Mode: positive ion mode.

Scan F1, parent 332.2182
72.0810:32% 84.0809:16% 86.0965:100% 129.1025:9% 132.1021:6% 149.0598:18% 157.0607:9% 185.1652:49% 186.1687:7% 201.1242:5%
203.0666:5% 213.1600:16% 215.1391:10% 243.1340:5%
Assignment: Likely formula C15H29N3O5 ([M+H]+, ion C15H30N3O5+). (p = 0.97). Elutes at 0.7 min.
Peak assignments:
72.0810: C4H10N+
84.0809: C5H10N+
86.0965: C5H12N+
129.1025: C6H13N2O+
132.1021: C6H14NO2+
149.0598: C9H9O2+
157.0607: C6H9N2O3+
185.1652: C10H21N2O+
201.1242: C9H17N2O3+
203.0666: C7H11N2O5+
213.1600: C11H21N2O2+
215.1391: C10H19N2O3+
243.1340: C11H19N2O4+ loss of C4H11NO

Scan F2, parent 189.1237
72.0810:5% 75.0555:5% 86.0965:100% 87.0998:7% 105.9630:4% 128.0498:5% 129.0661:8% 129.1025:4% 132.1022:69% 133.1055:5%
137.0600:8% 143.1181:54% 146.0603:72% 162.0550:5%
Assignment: Likely formula C8H16N2O3 ([M+H]+, ion C8H17N2O3+). Class: Carboxylic acids and derivatives. (p = 0.98). Elutes at 0.7 min.
Possible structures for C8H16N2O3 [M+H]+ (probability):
21% Gly-Leu, CC(C)CC(NC(=O)CN)C(=O)O
10% Gly-Ile, CCC(C)C(NC(=O)CN)C(=O)O
69% something else
Peak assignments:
72.0810: C4H10N+
75.0555: C2H7N2O+
86.0965: C5H12N+
129.0661: C5H9N2O2+ loss of C3H8O
132.1022: C6H14NO2+ loss of C2H3NO
143.1181: C7H15N2O+ loss of CH2O2

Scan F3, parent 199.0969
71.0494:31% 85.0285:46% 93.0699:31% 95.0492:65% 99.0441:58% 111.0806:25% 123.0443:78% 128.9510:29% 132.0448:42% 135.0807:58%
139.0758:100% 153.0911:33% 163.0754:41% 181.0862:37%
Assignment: Formula only (level 4): ion C10H15O4+; adduct uncertain. Elutes at 0.8 min.
Peak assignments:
71.0494: C4H7O+
85.0285: C4H5O2+
93.0699: C7H9+
95.0492: C6H7O+
99.0441: C5H7O2+
111.0806: C7H11O+ loss of C3H4O3
123.0443: C7H7O2+ loss of C3H8O2
135.0807: C9H11O+ loss of CH2O2 + H2O
139.0758: C8H11O2+ loss of C2H4O2
153.0911: C9H13O2+ loss of CH2O2
163.0754: C10H11O2+ loss of 2 H2O
181.0862: C10H13O3+ loss of H2O

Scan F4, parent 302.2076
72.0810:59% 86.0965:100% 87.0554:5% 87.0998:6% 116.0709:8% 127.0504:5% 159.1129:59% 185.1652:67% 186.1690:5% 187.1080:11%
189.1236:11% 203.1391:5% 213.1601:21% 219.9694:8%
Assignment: Likely formula C14H27N3O4 ([M+H]+, ion C14H28N3O4+). Class: Polypeptides. (p = 0.97). Elutes at 0.8 min.
Possible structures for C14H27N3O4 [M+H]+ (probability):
6% Ile-Val-Ala, CCC(C)C(N)C(=O)NC(C(=O)NC(C)C(=O)O)C(C)C
4% Val-Ile-Ala, CCC(C)C(NC(=O)C(N)C(C)C)C(=O)NC(C)C(=O)O
90% something else
Peak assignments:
72.0810: C4H10N+
86.0965: C5H12N+
87.0554: C3H7N2O+
116.0709: C5H10NO2+
127.0504: C5H7N2O2+
159.1129: C7H15N2O2+
185.1652: C10H21N2O+
187.1080: C8H15N2O3+
189.1236: C8H17N2O3+
203.1391: C9H19N2O3+ loss of C5H9NO
213.1601: C11H21N2O2+ loss of C3H7NO2

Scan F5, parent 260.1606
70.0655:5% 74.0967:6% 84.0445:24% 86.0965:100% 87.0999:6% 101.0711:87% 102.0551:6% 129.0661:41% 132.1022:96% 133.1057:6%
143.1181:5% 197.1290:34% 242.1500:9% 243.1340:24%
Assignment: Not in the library, but it fragments like gamma-Glutamylleucine (CC(C)CC(NC(=O)CCC(N)C(=O)O)C(=O)O) offset by -0.9840 = +HN -O. That gives C11H21N3O4 ([M+H]+). The scaffold is a hypothesis. Elutes at 0.8 min.
Peak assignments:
84.0445: C4H6NO+
86.0965: C5H12N+
101.0711: C4H9N2O+
102.0551: C4H8NO2+
129.0661: C5H9N2O2+
132.1022: C6H14NO2+
197.1290: C10H17N2O2+ loss of CH5NO2
242.1500: C11H20N3O3+ loss of H2O
243.1340: C11H19N2O4+ loss of NH3

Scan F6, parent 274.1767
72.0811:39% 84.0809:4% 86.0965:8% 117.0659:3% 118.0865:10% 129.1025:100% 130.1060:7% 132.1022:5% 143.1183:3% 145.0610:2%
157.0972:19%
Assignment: Likely formula C12H23N3O4 ([M+H]+, ion C12H24N3O4+). (p = 0.99). Elutes at 0.8 min.
Possible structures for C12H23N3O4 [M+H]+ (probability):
45% Gly-Val-Val, CC(C)C(NC(=O)C(NC(=O)CN)C(C)C)C(=O)O
5% Val-Gly-Val, CC(C)C(N)C(=O)NCC(=O)NC(C(=O)O)C(C)C
50% something else
Peak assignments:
72.0811: C4H10N+
86.0965: C5H12N+
118.0865: C5H12NO2+
129.1025: C6H13N2O+
132.1022: C6H14NO2+
157.0972: C7H13N2O2+

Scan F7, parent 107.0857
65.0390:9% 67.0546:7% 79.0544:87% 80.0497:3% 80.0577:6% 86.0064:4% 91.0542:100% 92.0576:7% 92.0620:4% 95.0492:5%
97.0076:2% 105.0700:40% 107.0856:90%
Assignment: Ion formula C8H11+; adduct and structure open. (p = 1.00). Elutes at 0.9 min.
Peak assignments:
65.0390: C5H5+ loss of C3H6
67.0546: C5H7+ loss of C3H4
79.0544: C6H7+ loss of C2H4
91.0542: C7H7+ loss of CH4
107.0856: C8H11+ precursor

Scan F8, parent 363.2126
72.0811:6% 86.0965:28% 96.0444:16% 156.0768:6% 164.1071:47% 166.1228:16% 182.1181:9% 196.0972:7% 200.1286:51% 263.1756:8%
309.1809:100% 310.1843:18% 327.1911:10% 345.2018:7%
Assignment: Likely formula C16H30N2O7 ([M+H]+, ion C16H31N2O7+). (p = 0.98). Elutes at 0.9 min.
Peak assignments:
72.0811: C4H10N+
86.0965: C5H12N+
96.0444: C5H6NO+
164.1071: C10H14NO+
166.1228: C10H16NO+
182.1181: C10H16NO2+
196.0972: C10H14NO3+
200.1286: C10H18NO3+
263.1756: C15H23N2O2+
309.1809: C16H25N2O4+ loss of 3 H2O
327.1911: C16H27N2O5+ loss of 2 H2O
345.2018: C16H29N2O6+ loss of H2O

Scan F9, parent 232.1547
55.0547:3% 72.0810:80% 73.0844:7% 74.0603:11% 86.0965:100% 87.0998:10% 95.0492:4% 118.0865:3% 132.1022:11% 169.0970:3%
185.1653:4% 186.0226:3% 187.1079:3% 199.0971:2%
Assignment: Ion formula C11H22NO4+; adduct and structure open. Class: Carboxylic acids and derivatives. (p = 1.00). Elutes at 1.0 min.
Peak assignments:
72.0810: C4H10N+
74.0603: C3H8NO+
86.0965: C5H12N+
132.1022: C6H14NO2+

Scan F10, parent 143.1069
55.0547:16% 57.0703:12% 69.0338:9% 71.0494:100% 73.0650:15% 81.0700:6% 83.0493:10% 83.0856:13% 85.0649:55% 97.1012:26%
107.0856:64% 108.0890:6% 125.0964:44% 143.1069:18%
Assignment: Ion formula C8H15O2+; adduct and structure open. (p = 1.00). Elutes at 1.0 min.
Peak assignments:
55.0547: C4H7+ loss of C4H8O2
57.0703: C4H9+ loss of C4H6O2
69.0338: C4H5O+ loss of C4H10O
71.0494: C4H7O+ loss of C4H8O
73.0650: C4H9O+ loss of C4H6O
81.0700: C6H9+ loss of C2H6O2
83.0493: C5H7O+ loss of C3H8O
83.0856: C6H11+ loss of C2H4O2
85.0649: C5H9O+ loss of C3H6O
97.1012: C7H13+ loss of CH2O2
107.0856: C8H11+ loss of 2 H2O
125.0964: C8H13O+ loss of H2O
143.1069: C8H15O2+ precursor

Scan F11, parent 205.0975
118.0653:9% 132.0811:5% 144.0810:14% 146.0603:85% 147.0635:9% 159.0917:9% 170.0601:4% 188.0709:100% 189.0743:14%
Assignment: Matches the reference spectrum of Tryptophan. Formula C11H12N2O2, ion [M+H]+, structure c1cccc2c(CC(N)C(=O)O)c[nH]c12. Alternative with the same formula: O=C(O)CNCc1c[nH]c2ccccc12. (Organoheterocyclic compounds > Indoles and derivatives). Elutes at 1.0 min.
Peak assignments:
118.0653: C8H8N+ loss of C3H5NO2
132.0811: C9H10N+ loss of C2H3NO2
144.0810: C10H10N+ loss of CH3NO2
146.0603: C9H8NO+ loss of C2H5NO
159.0917: C10H11N2+ loss of CH2O2
170.0601: C11H8NO+ loss of H2O + NH3
188.0709: C11H10NO2+ loss of NH3

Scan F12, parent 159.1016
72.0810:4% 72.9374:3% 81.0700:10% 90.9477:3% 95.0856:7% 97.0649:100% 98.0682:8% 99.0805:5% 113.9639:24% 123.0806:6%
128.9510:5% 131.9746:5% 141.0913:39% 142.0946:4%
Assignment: Likely formula C8H14O3 ([M+H]+, ion C8H15O3+). (p = 0.96). Elutes at 1.1 min.
Peak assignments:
81.0700: C6H9+ loss of C2H6O3
95.0856: C7H11+ loss of CH2O2 + H2O
97.0649: C6H9O+ loss of C2H6O2
99.0805: C6H11O+ loss of C2H4O2
123.0806: C8H11O+ loss of 2 H2O
141.0913: C8H13O2+ loss of H2O

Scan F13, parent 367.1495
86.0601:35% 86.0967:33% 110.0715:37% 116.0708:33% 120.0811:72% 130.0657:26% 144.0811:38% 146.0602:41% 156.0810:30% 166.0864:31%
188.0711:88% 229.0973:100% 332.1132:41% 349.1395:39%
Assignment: Likely formula C17H22N2O7 ([M+H]+, ion C17H23N2O7+). (p = 0.95). Elutes at 1.1 min.
Possible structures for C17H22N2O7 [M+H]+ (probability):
9% 1-beta-D-Glucopyranosyl-L-tryptophan, NC(Cc1cn(C2OC(CO)C(O)C(O)C2O)c2ccccc12)C(=O)O
6% Tryptophan 2-C-mannoside, NC(Cc1c(C2OC(CO)C(O)C(O)C2O)[nH]c2ccccc12)C(=O)O
85% something else
Peak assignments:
86.0601: C4H8NO+
86.0967: C5H12N+
116.0708: C5H10NO2+
120.0811: C8H10N+
130.0657: C9H8N+
144.0811: C10H10N+
146.0602: C9H8NO+
156.0810: C11H10N+
166.0864: C9H12NO2+
188.0711: C11H10NO2+
229.0973: C13H13N2O2+
332.1132: C17H18NO6+ loss of H2O + NH3
349.1395: C17H21N2O6+ loss of H2O

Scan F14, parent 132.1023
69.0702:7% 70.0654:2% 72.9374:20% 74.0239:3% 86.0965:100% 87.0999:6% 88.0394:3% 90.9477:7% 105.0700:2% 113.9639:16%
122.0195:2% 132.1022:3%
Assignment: Likely formula C6H13NO2 ([M+H]+, ion C6H14NO2+). Class: Carboxylic acids and derivatives. (p = 0.98). Elutes at 1.2 min.
Possible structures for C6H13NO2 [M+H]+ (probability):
22% Leucine, CC(C)CC(N)C(=O)O
12% Isoleucine, CCC(C)C(N)C(=O)O
5% Norleucine, CCCCC(N)C(=O)O
61% something else
Peak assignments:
69.0702: C5H9+ loss of CH5NO2
86.0965: C5H12N+ loss of CH2O2
132.1022: C6H14NO2+ precursor

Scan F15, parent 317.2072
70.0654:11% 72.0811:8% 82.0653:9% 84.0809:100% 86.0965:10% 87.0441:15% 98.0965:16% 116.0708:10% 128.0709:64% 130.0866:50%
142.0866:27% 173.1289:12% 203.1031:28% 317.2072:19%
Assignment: Likely formula C15H28N2O5 ([M+H]+, ion C15H29N2O5+). Class: Carboxylic acids and derivatives. (p = 0.85). Elutes at 1.3 min.
Peak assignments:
70.0654: C4H8N+
72.0811: C4H10N+
82.0653: C5H8N+
84.0809: C5H10N+
86.0965: C5H12N+
87.0441: C4H7O2+
98.0965: C6H12N+
116.0708: C5H10NO2+
128.0709: C6H10NO2+
130.0866: C6H12NO2+
142.0866: C7H12NO2+
173.1289: C8H17N2O2+
203.1031: C8H15N2O4+
317.2072: C15H29N2O5+ precursor

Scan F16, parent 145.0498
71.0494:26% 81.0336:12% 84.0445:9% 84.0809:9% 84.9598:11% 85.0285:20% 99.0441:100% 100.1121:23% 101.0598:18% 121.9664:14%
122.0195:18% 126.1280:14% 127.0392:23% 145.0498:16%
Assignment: Ion formula C6H9O4+; adduct and structure open. (p = 1.00). Elutes at 1.4 min.
Peak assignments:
71.0494: C4H7O+ loss of C2H2O3
81.0336: C5H5O+ loss of CH2O2 + H2O
85.0285: C4H5O2+ loss of C2H4O2
99.0441: C5H7O2+ loss of CH2O2
101.0598: C5H9O2+ loss of CO2
127.0392: C6H7O3+ loss of H2O
145.0498: C6H9O4+ precursor

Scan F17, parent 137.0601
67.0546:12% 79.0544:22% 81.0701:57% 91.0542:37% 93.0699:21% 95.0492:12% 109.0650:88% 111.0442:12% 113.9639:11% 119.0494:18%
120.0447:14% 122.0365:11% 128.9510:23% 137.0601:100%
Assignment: Ion formula C8H9O2+; adduct and structure open. (p = 1.00). Elutes at 1.4 min.
Peak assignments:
67.0546: C5H7+ loss of C3H2O2
79.0544: C6H7+ loss of C2H2O2
81.0701: C6H9+ loss of C2O2
91.0542: C7H7+ loss of CH2O2
93.0699: C7H9+ loss of CO2
95.0492: C6H7O+ loss of C2H2O
109.0650: C7H9O+ loss of CO
111.0442: C6H7O2+ loss of C2H2
119.0494: C8H7O+ loss of H2O
122.0365: C7H6O2+•
137.0601: C8H9O2+ precursor

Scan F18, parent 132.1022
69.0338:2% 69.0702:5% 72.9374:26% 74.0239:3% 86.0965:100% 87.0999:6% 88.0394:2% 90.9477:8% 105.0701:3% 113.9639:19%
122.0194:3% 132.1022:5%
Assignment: Likely formula C6H13NO2 ([M+H]+, ion C6H14NO2+). Class: Carboxylic acids and derivatives. (p = 0.98). Elutes at 1.4 min.
Possible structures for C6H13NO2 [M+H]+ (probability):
22% Leucine, CC(C)CC(N)C(=O)O
12% Isoleucine, CCC(C)C(N)C(=O)O
5% Norleucine, CCCCC(N)C(=O)O
61% something else
Peak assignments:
69.0702: C5H9+ loss of CH5NO2
86.0965: C5H12N+ loss of CH2O2
132.1022: C6H14NO2+ precursor

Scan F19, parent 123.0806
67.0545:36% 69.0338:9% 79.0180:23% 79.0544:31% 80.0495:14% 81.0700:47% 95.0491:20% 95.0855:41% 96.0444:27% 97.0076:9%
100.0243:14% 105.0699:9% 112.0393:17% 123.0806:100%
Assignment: Ion formula C8H11O+; adduct and structure open. May be an in-source fragment. (p = 1.00). Elutes at 1.5 min.
Peak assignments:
67.0545: C5H7+ loss of C3H4O
69.0338: C4H5O+ loss of C4H6
79.0180: C5H3O+ loss of C3H8
79.0544: C6H7+ loss of C2H4O
81.0700: C6H9+ loss of C2H2O
95.0491: C6H7O+ loss of C2H4
95.0855: C7H11+ loss of CO
105.0699: C8H9+ loss of H2O
123.0806: C8H11O+ precursor

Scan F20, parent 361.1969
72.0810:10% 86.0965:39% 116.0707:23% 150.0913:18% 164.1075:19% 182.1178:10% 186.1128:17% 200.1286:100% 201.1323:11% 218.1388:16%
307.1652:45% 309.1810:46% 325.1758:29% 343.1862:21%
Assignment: Likely formula C16H28N2O7 ([M+H]+, ion C16H29N2O7+). (p = 0.80). Elutes at 1.6 min.
Peak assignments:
72.0810: C4H10N+
86.0965: C5H12N+
116.0707: C5H10NO2+
150.0913: C9H12NO+
164.1075: C10H14NO+
182.1178: C10H16NO2+
186.1128: C9H16NO3+
200.1286: C10H18NO3+
218.1388: C10H20NO4+
307.1652: C16H23N2O4+ loss of 3 H2O
325.1758: C16H25N2O5+ loss of 2 H2O
343.1862: C16H27N2O6+ loss of H2O

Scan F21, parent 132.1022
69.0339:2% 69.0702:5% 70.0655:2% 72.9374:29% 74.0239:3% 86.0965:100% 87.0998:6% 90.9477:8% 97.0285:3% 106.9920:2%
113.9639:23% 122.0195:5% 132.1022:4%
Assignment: Likely formula C6H13NO2 ([M+H]+, ion C6H14NO2+). Class: Carboxylic acids and derivatives. (p = 0.99). Elutes at 1.6 min.
Possible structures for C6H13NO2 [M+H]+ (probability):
23% Leucine, CC(C)CC(N)C(=O)O
12% Isoleucine, CCC(C)C(N)C(=O)O
5% Norleucine, CCCCC(N)C(=O)O
60% something else
Peak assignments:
69.0702: C5H9+ loss of CH5NO2
86.0965: C5H12N+ loss of CH2O2
132.1022: C6H14NO2+ precursor

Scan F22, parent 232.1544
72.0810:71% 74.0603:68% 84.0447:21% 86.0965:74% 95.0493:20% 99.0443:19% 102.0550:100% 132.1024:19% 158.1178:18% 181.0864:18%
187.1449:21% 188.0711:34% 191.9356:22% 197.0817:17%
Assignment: Ion formula C11H22NO4+; adduct and structure open. (p = 0.94). Elutes at 1.6 min.
Peak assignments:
72.0810: C4H10N+
74.0603: C3H8NO+
84.0447: C4H6NO+
86.0965: C5H12N+
95.0493: C6H7O+
99.0443: C5H7O2+
102.0550: C4H8NO2+
132.1024: C6H14NO2+
158.1178: C8H16NO2+ loss of C3H6O2

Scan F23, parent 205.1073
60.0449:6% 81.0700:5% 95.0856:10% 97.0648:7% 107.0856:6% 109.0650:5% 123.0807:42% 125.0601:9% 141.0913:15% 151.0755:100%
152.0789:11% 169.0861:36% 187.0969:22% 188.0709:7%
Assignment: Likely formula C9H16O5 ([M+H]+, ion C9H17O5+). (p = 0.95). Elutes at 1.6 min.
Peak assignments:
81.0700: C6H9+
95.0856: C7H11+
97.0648: C6H9O+
107.0856: C8H11+ loss of CH6O5
109.0650: C7H9O+ loss of C2H8O4
123.0807: C8H11O+ loss of CH6O4
125.0601: C7H9O2+ loss of C2H8O3
141.0913: C8H13O2+ loss of CH2O2 + H2O
151.0755: C9H11O2+ loss of 3 H2O
169.0861: C9H13O3+ loss of 2 H2O
187.0969: C9H15O4+ loss of H2O

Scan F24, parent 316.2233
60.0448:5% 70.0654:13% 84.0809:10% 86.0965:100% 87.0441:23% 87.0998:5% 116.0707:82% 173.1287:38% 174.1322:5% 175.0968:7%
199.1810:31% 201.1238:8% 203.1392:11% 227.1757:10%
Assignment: Likely formula C15H29N3O4 ([M+H]+, ion C15H30N3O4+). (p = 0.97). Elutes at 1.7 min.
Peak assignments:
60.0448: C2H6NO+
70.0654: C4H8N+
84.0809: C5H10N+
86.0965: C5H12N+
87.0441: C4H7O2+
116.0707: C5H10NO2+
173.1287: C8H17N2O2+
175.0968: C8H15O4+
199.1810: C11H23N2O+
201.1238: C9H17N2O3+
203.1392: C9H19N2O3+
227.1757: C12H23N2O2+ loss of C3H7NO2

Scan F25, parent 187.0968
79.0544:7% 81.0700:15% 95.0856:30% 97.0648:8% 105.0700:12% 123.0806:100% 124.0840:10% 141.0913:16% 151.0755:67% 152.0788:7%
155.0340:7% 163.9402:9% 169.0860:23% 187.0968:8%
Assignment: Ion formula C9H15O4+; adduct and structure open. (p = 1.00). Elutes at 1.7 min.
Peak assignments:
79.0544: C6H7+
81.0700: C6H9+
95.0856: C7H11+ loss of C2H4O4
97.0648: C6H9O+ loss of C3H6O3
105.0700: C8H9+ loss of CH6O4
123.0806: C8H11O+ loss of CH2O2 + H2O
141.0913: C8H13O2+ loss of CH2O2
151.0755: C9H11O2+ loss of 2 H2O
169.0860: C9H13O3+ loss of H2O
187.0968: C9H15O4+ precursor

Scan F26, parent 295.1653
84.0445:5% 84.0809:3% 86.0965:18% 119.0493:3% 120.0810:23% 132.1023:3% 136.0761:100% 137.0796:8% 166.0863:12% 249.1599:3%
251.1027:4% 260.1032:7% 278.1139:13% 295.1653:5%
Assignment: [M+H]+ of C15H22N2O4. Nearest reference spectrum H-Tyr-Leu-OH, Oc1ccc(CC(N)C(=O)NC(CC(C)C)C(=O)O)cc1; the fit is partial, so an isomer is as likely. (Organic acids and derivatives / Carboxylic acids and derivatives). Elutes at 1.7 min.
Peak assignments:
84.0445: C4H6NO+
84.0809: C5H10N+
86.0965: C5H12N+
119.0493: C8H7O+
120.0810: C8H10N+
132.1023: C6H14NO2+
136.0761: C8H10NO+
166.0863: C9H12NO2+
249.1599: C14H21N2O2+ loss of CH2O2
295.1653: C15H23N2O4+ precursor

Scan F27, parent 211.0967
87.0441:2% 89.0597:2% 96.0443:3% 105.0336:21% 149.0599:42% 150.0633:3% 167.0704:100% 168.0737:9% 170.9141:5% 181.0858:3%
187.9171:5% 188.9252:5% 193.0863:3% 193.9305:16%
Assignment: Ion formula probably C11H15O4+. (p = 0.70). Elutes at 1.7 min.
Peak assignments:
105.0336: C7H5O+
149.0599: C9H9O2+ loss of C2H6O2
167.0704: C9H11O3+ loss of C2H4O

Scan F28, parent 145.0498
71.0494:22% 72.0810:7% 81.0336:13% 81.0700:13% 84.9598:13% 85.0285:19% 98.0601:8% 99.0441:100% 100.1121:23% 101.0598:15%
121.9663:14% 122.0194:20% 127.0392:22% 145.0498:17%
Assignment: Ion formula C6H9O4+; adduct and structure open. (p = 1.00). Elutes at 1.7 min.
Peak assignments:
71.0494: C4H7O+ loss of C2H2O3
81.0336: C5H5O+ loss of CH2O2 + H2O
85.0285: C4H5O2+ loss of C2H4O2
99.0441: C5H7O2+ loss of CH2O2
101.0598: C5H9O2+ loss of CO2
127.0392: C6H7O3+ loss of H2O
145.0498: C6H9O4+ precursor

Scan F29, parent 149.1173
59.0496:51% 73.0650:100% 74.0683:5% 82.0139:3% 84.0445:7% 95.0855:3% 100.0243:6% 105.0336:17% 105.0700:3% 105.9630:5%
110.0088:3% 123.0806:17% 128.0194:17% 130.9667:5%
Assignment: Likely formula C7H16O3 ([M+H]+, ion C7H17O3+). Class: Organooxygen compounds. (p = 0.98). Elutes at 1.7 min.
Peak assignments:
59.0496: C3H7O+ loss of C4H10O2
73.0650: C4H9O+ loss of C3H8O2

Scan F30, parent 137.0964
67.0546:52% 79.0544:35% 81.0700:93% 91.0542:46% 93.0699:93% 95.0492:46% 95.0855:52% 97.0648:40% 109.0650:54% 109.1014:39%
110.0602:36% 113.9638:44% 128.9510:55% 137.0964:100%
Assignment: Ion formula C9H13O+; adduct and structure open. (p = 1.00). Elutes at 1.7 min.
Peak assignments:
67.0546: C5H7+ loss of C4H6O
79.0544: C6H7+ loss of C3H6O
81.0700: C6H9+ loss of C3H4O
91.0542: C7H7+ loss of C2H6O
93.0699: C7H9+ loss of C2H4O
95.0492: C6H7O+ loss of C3H6
95.0855: C7H11+ loss of C2H2O
97.0648: C6H9O+ loss of C3H4
109.0650: C7H9O+ loss of C2H4
109.1014: C8H13+ loss of CO
137.0964: C9H13O+ precursor

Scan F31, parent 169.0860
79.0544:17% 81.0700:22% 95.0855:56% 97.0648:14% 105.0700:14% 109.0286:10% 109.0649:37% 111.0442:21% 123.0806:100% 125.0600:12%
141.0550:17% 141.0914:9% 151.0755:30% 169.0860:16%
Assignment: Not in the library, but it fragments like Terrein (CCCC1CC(=O)C(=O)C1=O) offset by +14.0157 = +CH2. So [M+H]+ of C9H12O3. The scaffold is a hypothesis. Co-elutes with F25, which gives this ion as a fragment: possibly formed in the source. Elutes at 1.7 min.
Peak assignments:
79.0544: C6H7+ loss of C3H6O3
81.0700: C6H9+ loss of C3H4O3
95.0855: C7H11+ loss of C2H2O3
97.0648: C6H9O+ loss of C3H4O2
105.0700: C8H9+ loss of CH2O2 + H2O
109.0286: C6H5O2+ loss of C3H8O
109.0649: C7H9O+ loss of C2H4O2
111.0442: C6H7O2+ loss of C3H6O
123.0806: C8H11O+ loss of CH2O2
125.0600: C7H9O2+ loss of C2H4O
141.0914: C8H13O2+ loss of CO
151.0755: C9H11O2+ loss of H2O
169.0860: C9H13O3+ precursor

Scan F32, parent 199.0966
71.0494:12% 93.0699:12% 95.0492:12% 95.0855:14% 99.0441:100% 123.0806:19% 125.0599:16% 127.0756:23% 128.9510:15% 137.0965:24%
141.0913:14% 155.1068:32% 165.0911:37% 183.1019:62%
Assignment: Ion formula probably C10H15O4+. (p = 0.81). Elutes at 1.7 min.
Peak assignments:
71.0494: C4H7O+
93.0699: C7H9+
95.0492: C6H7O+
95.0855: C7H11+
99.0441: C5H7O2+
123.0806: C8H11O+ loss of C2H4O3
125.0599: C7H9O2+ loss of C3H6O2
127.0756: C7H11O2+ loss of C3H4O2
137.0965: C9H13O+ loss of CH2O3
141.0913: C8H13O2+ loss of C2H2O2
155.1068: C9H15O2+ loss of CO2

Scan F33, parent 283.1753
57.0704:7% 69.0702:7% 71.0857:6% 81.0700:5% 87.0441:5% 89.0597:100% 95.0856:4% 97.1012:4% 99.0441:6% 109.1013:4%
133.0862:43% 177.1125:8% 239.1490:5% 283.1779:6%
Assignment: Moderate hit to Hexaethylene glycol, OCCOCCOCCOCCOCCOCCO; C12H26O7 as [M+H]+. The formula is firmer than the structure. Belongs to Organooxygen compounds. Elutes at 1.8 min.
Peak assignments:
87.0441: C4H7O2+
89.0597: C4H9O2+
133.0862: C6H13O3+
177.1125: C8H17O4+
239.1490: C10H23O6+ loss of C2H4O
283.1779: C12H27O7+ precursor

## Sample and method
Source: Homo sapiens
Mass spectrometer: Q Exactive
Study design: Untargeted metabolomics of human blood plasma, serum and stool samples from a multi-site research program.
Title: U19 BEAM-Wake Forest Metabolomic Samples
